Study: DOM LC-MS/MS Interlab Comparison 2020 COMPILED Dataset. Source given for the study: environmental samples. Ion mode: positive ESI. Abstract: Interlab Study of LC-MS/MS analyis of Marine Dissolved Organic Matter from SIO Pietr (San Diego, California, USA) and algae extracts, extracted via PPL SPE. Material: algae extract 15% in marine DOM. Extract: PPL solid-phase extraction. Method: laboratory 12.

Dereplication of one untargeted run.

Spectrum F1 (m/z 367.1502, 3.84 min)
136.076 / 19 = C8H10NO+; 159.081 / 14 = C11H11O+; 164.071 / 27 = C9H10NO2+; 189.092 / 13 = C12H13O2+; 196.098 / 16 = C10H14NO3+; 244.097 / 13 = C14H14NO3+; 289.118 / 15 = C12H19NO7+•; 303.128 / 14; 304.120 / 19 = C16H18NO5+; 307.130 / 15 = C15H19N2O5+; 317.115 / 17 = C16H17N2O5+; 321.105 / 13; 321.146 / 18 = C16H21N2O5+; 332.115 / 14; 335.125 / 45 = C16H19N2O6+; 348.149 / 13; 349.101 / 13; 349.139 / 53 = C17H21N2O6+; 349.177 / 22; 350.121 / 30; 350.161 / 14; 367.150 / 100 = C17H23N2O7+ precursor
ID: The ion is C17H23N2O7+.

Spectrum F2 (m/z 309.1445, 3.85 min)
84.045 / 42 = C4H6NO+; 88.040 / 79 = C3H6NO2+; 120.081 / 100 = C8H10N+; 132.081 / 11 = C9H10N+; 144.066 / 18 = C6H10NO3+; 149.096 / 17 = C10H13O+; 160.076 / 10 = C10H10NO+; 165.091 / 19 = C10H13O2+; 166.086 / 53 = C9H12NO2+; 190.123 / 9 = C12H16NO+; 191.107 / 12 = C12H15O2+; 192.102 / 25 = C11H14NO2+; 208.133 / 12 = C12H18NO2+; 246.113 / 14 = C14H16NO3+; 250.144 / 35 = C14H20NO3+; 252.123 / 25 = C13H18NO4+; 264.123 / 10 = C14H18NO4+; 277.119 / 18 = C14H17N2O4+; 291.098 / 14; 291.134 / 23 = C15H19N2O4+; 292.119 / 22 = C15H18NO5+; 309.145 / 80 = C15H21N2O5+ precursor
ID: The ion is C15H21N2O5+.

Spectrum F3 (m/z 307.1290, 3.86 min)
84.045 / 8 = C4H6NO+; 88.076 / 20 = C4H10NO+; 96.081 / 11 = C6H10N+; 120.081 / 10 = C8H10N+; 173.096 / 7 = C12H13O+; 180.102 / 10 = C10H14NO2+; 216.102 / 7 = C13H14NO2+; 231.112 / 7; 246.112 / 7 = C14H16NO3+; 247.110 / 13; 247.144 / 17; 261.122 / 12; 274.147 / 10; 275.103 / 15 = C14H15N2O4+; 275.140 / 21; 279.171 / 8; 288.159 / 6; 289.118 / 24 = C15H17N2O4+; 289.156 / 19; 290.101 / 10; 290.146 / 11; 307.129 / 100 = C15H19N2O5+ precursor
ID: The ion is C15H19N2O5+.

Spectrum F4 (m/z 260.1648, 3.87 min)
70.066 / 1 = C4H8N+; 72.082 / 1 = C4H10N+; 84.045 / 1 = C4H6NO+; 84.082 / 1 = C5H10N+; 86.097 / 2 = C5H12N+; 100.076 / 1 = C5H10NO+; 101.060 / 2 = C5H9O2+; 105.070 / 1 = C8H9+; 114.092 / 1 = C6H12NO+; 123.081 / 1; 130.065 / 2 = C9H8N+; 145.101 / 1 = C11H13+; 159.081 / 1 = C11H11O+; 173.096 / 1 = C12H13O+; 187.075 / 1 = C12H11O2+; 187.112 / 1 = C13H15O+; 190.087 / 1 = C11H12NO2+; 214.159 / 1 = C15H20N+; 215.107 / 1 = C14H15O2+; 229.097 / 1; 243.111 / 2; 260.164 / 100 = C16H22NO2+ precursor
ID: The ion is C16H22NO2+.

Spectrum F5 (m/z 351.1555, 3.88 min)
70.066 / 5 = C4H8N+; 120.081 / 5 = C8H10N+; 136.076 / 6 = C8H10NO+; 164.071 / 6 = C9H10NO2+; 217.086 / 5 = C13H13O3+; 232.097 / 5 = C13H14NO3+; 273.122 / 5 = C12H19NO6+•; 274.107 / 6; 275.139 / 7 = C15H19N2O3+; 288.124 / 5 = C16H18NO4+; 291.133 / 10; 301.120 / 8 = C16H17N2O4+; 305.109 / 5; 305.147 / 6; 306.135 / 8 = C16H20NO5+; 315.130 / 5; 319.093 / 5; 319.129 / 26 = C16H19N2O5+; 333.104 / 10; 333.144 / 23; 334.130 / 16 = C17H20NO6+; 351.156 / 100 = C17H23N2O6+ precursor
ID: The ion is C17H23N2O6+.

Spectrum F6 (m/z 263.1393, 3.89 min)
69.071 / 11 = C5H9+; 97.065 / 5 = C6H9O+; 105.070 / 4 = C8H9+; 116.071 / 5 = C5H10NO2+; 120.081 / 6 = C8H10N+; 122.097 / 11 = C8H12N+; 129.091 / 4 = C7H13O2+; 172.133 / 7; 182.118 / 10 = C10H16NO2+; 200.128 / 7; 203.120 / 3; 204.102 / 4 = C12H14NO2+; 218.095 / 11 = C13H14O3+•; 218.118 / 4 = C13H16NO2+; 228.123 / 7; 231.113 / 9 = C13H15N2O2+; 232.095 / 3; 245.059 / 3; 245.096 / 4; 245.130 / 8 = C14H17N2O2+; 246.112 / 7; 263.139 / 100 = C14H19N2O3+ precursor
ID: Ion formula probably C14H19N2O3+.

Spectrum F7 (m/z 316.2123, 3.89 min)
58.066 / 2; 62.061 / 6 = C2H8NO+; 70.066 / 3; 72.082 / 3; 81.071 / 7 = C6H9+; 84.082 / 7 = C5H10N+; 86.097 / 22 = C5H12N+; 93.071 / 2; 95.086 / 3; 102.092 / 100 = C5H12NO+; 103.095 / 3; 115.039 / 7 = C5H7O3+; 123.117 / 23 = C9H15+; 128.107 / 4 = C7H14NO+; 157.134 / 4; 199.180 / 4; 242.139 / 2; 299.103 / 9; 316.215 / 25 = C16H30NO5+ precursor
ID: Ion C16H30NO5+, likely [M+H]+ of C16H29NO5; structure open. Likely class: Fatty Acyls.
Chance of each structure for C16H29NO5 [M+H]+: COC(=O)CCC(=O)OCCN1C(C)(C)CC(O)CC1(C)C, p=10% | CC1(C)CC(OC(=O)CCCC(=O)O)CC(C)(C)N1CCO (in silico), p=4% | COC(=O)CCC(=O)OC1CC(C)(C)N(CCO)C(C)(C)C1 (in silico), p=4% | not listed, p=82%

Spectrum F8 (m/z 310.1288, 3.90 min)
84.045 / 17 = C4H6NO+; 88.040 / 100 = C3H6NO2+; 120.081 / 39 = C8H10N+; 124.076 / 11 = C7H10NO+; 132.081 / 16 = C9H10N+; 149.096 / 22 = C10H13O+; 160.076 / 10 = C10H10NO+; 165.091 / 30 = C10H13O2+; 166.086 / 27 = C9H12NO2+; 176.107 / 10 = C11H14NO+; 190.123 / 13 = C12H16NO+; 191.107 / 16 = C12H15O2+; 192.102 / 30 = C11H14NO2+; 208.133 / 17 = C12H18NO2+; 232.133 / 10 = C14H18NO2+; 246.111 / 10; 250.144 / 39; 252.123 / 32 = C13H18NO4+; 278.100 / 12; 291.135 / 11; 292.119 / 17 = C15H18NO5+; 310.129 / 20 = C15H20NO6+ precursor
ID: Ion C15H20NO6+, likely [M+H]+ of C15H19NO6; structure open.
